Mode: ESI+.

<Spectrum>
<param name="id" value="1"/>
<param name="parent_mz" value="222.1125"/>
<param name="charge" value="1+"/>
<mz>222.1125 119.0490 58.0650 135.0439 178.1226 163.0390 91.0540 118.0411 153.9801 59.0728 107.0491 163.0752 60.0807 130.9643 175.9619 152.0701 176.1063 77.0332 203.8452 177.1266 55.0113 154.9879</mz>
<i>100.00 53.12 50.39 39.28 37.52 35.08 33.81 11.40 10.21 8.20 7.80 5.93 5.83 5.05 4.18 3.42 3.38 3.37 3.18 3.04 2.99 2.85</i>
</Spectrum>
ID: The ion is C12H16NO3+. (p = 1.00). Retention 1.7 min.

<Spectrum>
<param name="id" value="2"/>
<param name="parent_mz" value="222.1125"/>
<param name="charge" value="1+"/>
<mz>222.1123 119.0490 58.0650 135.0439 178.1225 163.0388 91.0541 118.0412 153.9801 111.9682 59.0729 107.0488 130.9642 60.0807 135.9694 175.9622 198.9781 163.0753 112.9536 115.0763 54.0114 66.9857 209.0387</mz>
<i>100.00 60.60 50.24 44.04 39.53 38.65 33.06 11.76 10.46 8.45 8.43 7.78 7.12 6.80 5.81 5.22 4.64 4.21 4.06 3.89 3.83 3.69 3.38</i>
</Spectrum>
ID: The ion is C12H16NO3+. (p = 1.00). Retention 1.9 min.

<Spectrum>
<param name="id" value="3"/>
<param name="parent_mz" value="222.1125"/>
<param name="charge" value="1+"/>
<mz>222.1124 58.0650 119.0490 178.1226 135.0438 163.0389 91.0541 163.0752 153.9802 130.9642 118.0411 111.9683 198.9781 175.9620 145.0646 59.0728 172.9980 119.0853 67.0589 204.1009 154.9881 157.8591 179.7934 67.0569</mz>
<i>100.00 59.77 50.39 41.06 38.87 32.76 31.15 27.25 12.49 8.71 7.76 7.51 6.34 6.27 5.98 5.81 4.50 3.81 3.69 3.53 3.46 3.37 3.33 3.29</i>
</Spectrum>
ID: The ion is C12H16NO3+. (p = 1.00). Retention 2.3 min.

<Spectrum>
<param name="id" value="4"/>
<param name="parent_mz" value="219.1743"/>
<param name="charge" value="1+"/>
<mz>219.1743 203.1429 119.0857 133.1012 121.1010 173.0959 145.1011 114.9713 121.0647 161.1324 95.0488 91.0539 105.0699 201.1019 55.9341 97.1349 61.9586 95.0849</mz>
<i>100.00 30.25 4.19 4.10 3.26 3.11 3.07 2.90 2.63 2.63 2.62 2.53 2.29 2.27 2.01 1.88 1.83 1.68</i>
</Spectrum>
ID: The ion is C15H23O+. (p = 1.00). Retention 2.6 min.

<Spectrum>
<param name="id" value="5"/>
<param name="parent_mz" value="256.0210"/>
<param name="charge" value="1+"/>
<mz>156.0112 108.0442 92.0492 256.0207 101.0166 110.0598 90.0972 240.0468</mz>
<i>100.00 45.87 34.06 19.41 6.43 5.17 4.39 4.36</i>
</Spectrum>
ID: Best structure, with high confidence: Sulfathiazole, Nc1ccc(S(=O)(=O)Nc2nccs2)cc1 (C9H9N3O2S2, [M+H]+). Class: Benzene and substituted derivatives. (p = 0.97). Retention 2.7 min.
Structure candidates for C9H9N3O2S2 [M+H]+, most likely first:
97% Sulfathiazole, Nc1ccc(S(=O)(=O)Nc2nccs2)cc1
3% other

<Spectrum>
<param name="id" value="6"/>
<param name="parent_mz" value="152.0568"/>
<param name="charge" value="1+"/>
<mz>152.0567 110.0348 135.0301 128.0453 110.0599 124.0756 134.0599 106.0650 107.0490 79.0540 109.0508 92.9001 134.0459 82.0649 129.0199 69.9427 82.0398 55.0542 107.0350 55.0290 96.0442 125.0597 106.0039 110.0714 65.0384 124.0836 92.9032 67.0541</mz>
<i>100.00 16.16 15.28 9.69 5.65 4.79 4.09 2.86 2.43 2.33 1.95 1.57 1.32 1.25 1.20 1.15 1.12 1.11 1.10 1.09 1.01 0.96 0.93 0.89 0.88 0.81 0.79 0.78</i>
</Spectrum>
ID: The ion is C5H6N5O+. (p = 1.00). Retention 1.6 min.

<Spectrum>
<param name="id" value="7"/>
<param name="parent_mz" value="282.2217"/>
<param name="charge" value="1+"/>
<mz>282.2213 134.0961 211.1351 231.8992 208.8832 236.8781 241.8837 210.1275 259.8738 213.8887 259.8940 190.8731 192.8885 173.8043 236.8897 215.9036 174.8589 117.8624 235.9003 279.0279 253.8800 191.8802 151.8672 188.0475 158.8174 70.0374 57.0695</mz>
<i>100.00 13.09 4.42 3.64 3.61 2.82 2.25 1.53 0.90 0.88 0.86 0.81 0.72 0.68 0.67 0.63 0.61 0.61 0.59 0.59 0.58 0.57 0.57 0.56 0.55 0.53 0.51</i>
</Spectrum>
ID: Ion C20H28N+, likely [M+H]+ of C20H27N; structure open. (p = 0.91). Retention 1.5 min.

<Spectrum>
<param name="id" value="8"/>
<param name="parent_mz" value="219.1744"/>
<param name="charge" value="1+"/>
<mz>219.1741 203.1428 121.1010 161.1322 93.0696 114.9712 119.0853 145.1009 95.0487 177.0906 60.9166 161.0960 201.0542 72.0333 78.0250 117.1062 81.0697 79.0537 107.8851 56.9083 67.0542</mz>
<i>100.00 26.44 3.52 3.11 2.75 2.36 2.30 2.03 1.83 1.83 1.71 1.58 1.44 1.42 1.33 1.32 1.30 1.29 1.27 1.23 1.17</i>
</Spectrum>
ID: The ion is C15H23O+. (p = 1.00). Retention 2.0 min.
Structure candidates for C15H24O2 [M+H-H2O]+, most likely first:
30% 3,5-Di-tert-butyl-4-hydroxybenzyl alcohol, CC(C)(C)c1cc(CO)cc(C(C)(C)C)c1O
70% other

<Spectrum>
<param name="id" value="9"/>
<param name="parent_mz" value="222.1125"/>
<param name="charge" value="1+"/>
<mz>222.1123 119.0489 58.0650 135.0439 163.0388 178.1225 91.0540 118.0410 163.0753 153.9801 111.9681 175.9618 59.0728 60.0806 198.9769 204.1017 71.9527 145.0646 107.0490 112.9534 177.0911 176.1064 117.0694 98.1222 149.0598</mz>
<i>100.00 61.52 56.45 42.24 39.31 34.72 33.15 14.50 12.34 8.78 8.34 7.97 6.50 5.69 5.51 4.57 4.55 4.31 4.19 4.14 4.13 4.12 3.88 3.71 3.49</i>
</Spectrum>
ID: The ion is C12H16NO3+. (p = 0.99). Retention 2.0 min.

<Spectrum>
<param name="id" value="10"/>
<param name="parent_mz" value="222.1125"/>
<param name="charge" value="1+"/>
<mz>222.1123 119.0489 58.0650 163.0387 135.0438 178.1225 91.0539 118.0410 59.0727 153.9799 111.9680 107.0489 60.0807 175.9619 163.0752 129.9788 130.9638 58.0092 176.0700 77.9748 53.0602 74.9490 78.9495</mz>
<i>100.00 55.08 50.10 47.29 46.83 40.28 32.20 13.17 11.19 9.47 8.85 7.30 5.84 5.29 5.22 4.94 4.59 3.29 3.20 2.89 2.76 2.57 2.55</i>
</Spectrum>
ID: The ion is C12H16NO3+. (p = 0.99). Retention 1.8 min.

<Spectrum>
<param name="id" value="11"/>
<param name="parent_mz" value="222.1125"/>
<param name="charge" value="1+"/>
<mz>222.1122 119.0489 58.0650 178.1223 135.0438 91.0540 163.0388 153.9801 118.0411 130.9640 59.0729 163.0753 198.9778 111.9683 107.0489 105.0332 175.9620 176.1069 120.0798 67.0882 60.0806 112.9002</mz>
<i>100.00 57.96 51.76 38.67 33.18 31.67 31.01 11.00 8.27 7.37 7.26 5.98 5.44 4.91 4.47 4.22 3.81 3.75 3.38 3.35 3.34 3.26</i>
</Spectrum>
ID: The ion is C12H16NO3+. (p = 1.00). Retention 1.5 min.

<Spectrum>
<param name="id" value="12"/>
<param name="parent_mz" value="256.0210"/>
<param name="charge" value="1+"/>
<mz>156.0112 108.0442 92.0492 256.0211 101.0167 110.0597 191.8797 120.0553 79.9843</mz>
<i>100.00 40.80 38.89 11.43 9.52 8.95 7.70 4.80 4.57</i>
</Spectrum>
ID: C9H9N3O2S2, seen as [M+H]+. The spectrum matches Sulfathiazole, N(c1nccs1)S(=O)(=O)c1ccc(N)cc1 (MSI level 2). Class: Benzenoids > Benzene and substituted derivatives. Retention 2.8 min.

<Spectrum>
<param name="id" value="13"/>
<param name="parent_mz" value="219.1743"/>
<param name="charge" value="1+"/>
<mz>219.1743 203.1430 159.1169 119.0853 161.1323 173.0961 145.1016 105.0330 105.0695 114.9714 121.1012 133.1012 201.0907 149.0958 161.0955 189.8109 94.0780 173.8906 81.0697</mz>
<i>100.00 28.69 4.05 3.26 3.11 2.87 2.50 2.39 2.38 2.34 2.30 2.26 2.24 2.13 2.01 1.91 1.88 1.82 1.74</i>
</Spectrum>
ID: The ion is C15H23O+. Class: Benzene and substituted derivatives. (p = 1.00). Retention 2.5 min.
Structure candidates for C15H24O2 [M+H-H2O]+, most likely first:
30% 3,5-Di-tert-butyl-4-hydroxybenzyl alcohol, CC(C)(C)c1cc(CO)cc(C(C)(C)C)c1O
4% 2,6-di-tert-butyl-4-methoxyphenol, COc1cc(C(C)(C)C)c(O)c(C(C)(C)C)c1
66% other

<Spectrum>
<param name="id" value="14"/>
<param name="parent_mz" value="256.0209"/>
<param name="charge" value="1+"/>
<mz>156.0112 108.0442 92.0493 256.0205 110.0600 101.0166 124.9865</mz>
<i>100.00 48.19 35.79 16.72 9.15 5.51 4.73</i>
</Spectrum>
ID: Best structure, with high confidence: Sulfathiazole, Nc1ccc(S(=O)(=O)Nc2nccs2)cc1 (C9H9N3O2S2, [M+H]+). Class: Benzene and substituted derivatives. (p = 0.97). Retention 2.1 min.
Structure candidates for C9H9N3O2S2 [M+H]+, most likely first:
97% Sulfathiazole, Nc1ccc(S(=O)(=O)Nc2nccs2)cc1
3% other

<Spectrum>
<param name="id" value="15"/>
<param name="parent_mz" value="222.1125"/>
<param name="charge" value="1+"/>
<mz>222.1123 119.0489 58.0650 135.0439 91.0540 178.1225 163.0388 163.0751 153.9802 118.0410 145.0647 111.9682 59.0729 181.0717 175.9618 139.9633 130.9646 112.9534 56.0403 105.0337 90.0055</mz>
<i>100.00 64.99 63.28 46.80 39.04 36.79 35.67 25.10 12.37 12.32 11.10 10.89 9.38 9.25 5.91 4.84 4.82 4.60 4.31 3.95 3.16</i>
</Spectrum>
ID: The ion is C12H16NO3+. (p = 1.00). Retention 2.4 min.

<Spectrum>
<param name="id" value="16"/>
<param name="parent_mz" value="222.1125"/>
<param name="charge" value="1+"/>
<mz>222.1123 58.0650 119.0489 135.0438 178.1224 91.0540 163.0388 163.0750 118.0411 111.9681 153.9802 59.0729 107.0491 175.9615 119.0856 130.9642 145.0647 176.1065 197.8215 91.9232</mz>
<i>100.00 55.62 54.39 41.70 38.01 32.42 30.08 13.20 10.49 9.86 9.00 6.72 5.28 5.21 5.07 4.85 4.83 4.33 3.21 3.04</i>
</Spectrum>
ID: The ion is C12H16NO3+. (p = 1.00). Retention 2.9 min.

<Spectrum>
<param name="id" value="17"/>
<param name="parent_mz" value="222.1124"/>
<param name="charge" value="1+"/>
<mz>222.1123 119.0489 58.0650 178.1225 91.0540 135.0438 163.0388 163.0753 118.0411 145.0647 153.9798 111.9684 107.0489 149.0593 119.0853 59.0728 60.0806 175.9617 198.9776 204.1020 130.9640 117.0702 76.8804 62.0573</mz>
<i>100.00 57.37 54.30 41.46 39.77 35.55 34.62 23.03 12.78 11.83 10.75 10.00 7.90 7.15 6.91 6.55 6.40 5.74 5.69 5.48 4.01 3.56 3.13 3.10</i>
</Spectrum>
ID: The ion is C12H16NO3+. (p = 1.00). Retention 2.2 min.

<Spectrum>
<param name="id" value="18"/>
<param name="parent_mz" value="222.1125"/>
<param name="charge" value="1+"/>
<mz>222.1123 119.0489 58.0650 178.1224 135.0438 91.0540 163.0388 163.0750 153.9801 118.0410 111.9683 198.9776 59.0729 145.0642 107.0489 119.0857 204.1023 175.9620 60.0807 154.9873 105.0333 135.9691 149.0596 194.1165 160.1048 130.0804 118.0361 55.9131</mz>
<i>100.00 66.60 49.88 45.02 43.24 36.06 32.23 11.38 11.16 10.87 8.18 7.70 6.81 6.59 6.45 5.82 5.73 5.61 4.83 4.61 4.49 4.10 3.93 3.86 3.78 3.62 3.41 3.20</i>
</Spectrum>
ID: The ion is C12H16NO3+. (p = 1.00). Retention 2.1 min.

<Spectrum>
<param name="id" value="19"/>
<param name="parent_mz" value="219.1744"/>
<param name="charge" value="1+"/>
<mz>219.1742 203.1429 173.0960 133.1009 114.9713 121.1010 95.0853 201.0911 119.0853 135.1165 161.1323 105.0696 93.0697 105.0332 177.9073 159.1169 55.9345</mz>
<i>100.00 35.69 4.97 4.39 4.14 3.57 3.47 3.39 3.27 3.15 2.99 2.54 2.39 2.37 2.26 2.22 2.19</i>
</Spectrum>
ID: The ion is C15H23O+. Class: Benzene and substituted derivatives. (p = 1.00). Retention 2.7 min.
Structure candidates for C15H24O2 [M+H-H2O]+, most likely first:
30% 3,5-Di-tert-butyl-4-hydroxybenzyl alcohol, CC(C)(C)c1cc(CO)cc(C(C)(C)C)c1O
70% other

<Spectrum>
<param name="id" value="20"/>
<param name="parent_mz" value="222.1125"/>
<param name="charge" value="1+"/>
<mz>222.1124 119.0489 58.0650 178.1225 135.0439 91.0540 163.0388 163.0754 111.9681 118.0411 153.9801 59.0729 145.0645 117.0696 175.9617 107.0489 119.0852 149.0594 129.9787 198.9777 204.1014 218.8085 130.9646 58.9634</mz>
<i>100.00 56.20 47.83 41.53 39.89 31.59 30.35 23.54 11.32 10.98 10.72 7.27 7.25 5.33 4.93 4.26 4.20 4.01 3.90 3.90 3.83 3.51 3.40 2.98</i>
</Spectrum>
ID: The ion is C12H16NO3+. (p = 1.00). Retention 2.8 min.

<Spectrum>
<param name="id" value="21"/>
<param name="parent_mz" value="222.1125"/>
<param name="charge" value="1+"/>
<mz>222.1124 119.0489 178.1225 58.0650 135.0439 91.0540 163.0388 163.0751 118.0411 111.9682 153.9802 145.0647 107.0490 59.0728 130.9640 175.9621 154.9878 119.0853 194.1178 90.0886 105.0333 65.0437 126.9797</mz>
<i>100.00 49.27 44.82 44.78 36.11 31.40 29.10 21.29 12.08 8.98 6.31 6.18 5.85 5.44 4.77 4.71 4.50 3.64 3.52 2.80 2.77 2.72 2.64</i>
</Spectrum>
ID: The ion is C12H16NO3+. (p = 1.00). Retention 2.5 min.

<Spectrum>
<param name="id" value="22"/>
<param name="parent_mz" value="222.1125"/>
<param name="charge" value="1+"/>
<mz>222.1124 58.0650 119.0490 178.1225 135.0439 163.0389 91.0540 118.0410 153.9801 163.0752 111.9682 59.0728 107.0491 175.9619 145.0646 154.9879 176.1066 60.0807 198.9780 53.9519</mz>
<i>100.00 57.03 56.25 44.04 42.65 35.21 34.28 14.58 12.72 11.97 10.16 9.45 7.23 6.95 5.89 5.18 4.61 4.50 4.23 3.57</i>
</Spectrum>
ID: The ion is C12H16NO3+. (p = 1.00). Retention 2.7 min.

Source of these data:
MS platform: Orbitrap Fusion Lumos
Study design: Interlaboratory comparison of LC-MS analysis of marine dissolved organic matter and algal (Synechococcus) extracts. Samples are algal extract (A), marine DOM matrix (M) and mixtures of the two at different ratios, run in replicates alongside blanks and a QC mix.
Run details: method: positive mode, MS2, Orbitrap Fusion Lumos; run type: pooled QC
Data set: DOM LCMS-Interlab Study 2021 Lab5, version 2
